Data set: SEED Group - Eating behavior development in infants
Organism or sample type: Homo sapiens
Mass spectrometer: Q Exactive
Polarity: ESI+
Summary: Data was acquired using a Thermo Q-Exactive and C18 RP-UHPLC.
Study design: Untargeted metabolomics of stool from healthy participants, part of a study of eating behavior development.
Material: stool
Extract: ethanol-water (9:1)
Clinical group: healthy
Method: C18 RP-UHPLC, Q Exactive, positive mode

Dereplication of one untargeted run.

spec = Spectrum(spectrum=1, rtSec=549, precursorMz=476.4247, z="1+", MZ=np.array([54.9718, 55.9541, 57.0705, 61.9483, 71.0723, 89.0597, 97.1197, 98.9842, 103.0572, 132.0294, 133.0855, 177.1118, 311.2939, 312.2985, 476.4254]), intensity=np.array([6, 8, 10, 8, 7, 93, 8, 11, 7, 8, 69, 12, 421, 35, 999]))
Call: Not annotated.

spec = Spectrum(spectrum=2, rtSec=553, precursorMz=972.7187, z="1+", MZ=np.array([57.0703, 71.0857, 81.0700, 85.1013, 89.0597, 95.0855, 109.1012, 133.0860, 171.1380, 199.1692, 227.2007, 228.2039, 255.2316, 256.2353, 271.2264, 283.2628]), intensity=np.array([25, 18, 11, 12, 23, 23, 12, 13, 18, 238, 999, 54, 216, 13, 12, 18]), ion=["", "", "", "", "", "", "", "", "", "C12H23O2+", "C14H27O2+", "", "C16H31O2+", "", "", ""])
Call: Ion C50H102NO16+, likely [M+NH4]+ of C50H98O16; structure open. Likely class: Glycerolipids. Confidence 0.94.
Possible structures for C50H98O16 [M+NH4]+ (probability): CCCCCCCCCCCC(=O)OCCOCCOCCOCCOCCOCCOCCOCCOCCOCCOCCOCCOCCOC(=O)CCCCCCCCCCC (0.30) | CCCCCCCCCCCCCC(=O)OCCOCCOCCOCCOCCOCCOCCOCCOCCOCCOCCOCCOCCOC(=O)CCCCCCCCC (in silico) (0.08) | not listed (0.62)

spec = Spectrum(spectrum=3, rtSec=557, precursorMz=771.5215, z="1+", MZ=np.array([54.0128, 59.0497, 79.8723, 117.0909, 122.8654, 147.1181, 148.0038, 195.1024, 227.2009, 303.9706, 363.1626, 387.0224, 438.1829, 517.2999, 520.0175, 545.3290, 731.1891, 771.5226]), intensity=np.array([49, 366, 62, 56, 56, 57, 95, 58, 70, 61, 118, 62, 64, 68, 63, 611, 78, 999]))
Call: Not annotated.

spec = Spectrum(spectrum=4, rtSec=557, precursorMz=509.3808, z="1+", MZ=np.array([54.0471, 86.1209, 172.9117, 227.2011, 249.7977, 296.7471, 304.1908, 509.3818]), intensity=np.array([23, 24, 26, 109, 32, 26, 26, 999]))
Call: Unknown.

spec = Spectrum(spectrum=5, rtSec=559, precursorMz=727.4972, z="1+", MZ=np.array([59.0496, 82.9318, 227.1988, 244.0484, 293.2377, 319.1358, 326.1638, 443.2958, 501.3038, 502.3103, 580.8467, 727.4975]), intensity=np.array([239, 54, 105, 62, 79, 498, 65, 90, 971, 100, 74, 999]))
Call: Unknown.

spec = Spectrum(spectrum=6, rtSec=565, precursorMz=708.5634, z="1+", MZ=np.array([57.0703, 95.0855, 171.1380, 199.1692, 227.2007, 228.2039, 255.2317, 283.2627]), intensity=np.array([18, 14, 62, 141, 999, 61, 135, 52]), ion=["", "", "C10H19O2+", "C12H23O2+", "C14H27O2+", "", "C16H31O2+", "C18H35O2+"])
Call: Ion C38H78NO10+, likely [M+NH4]+ of C38H74O10; structure open. Likely class: Glycerolipids. Confidence 0.96.
Possible structures for C38H74O10 [M+NH4]+ (probability): CCCCCCCCCCCC(=O)OCCOCCOCCOCCOCCOCCOCCOC(=O)CCCCCCCCCCC (0.48) | not listed (0.52)
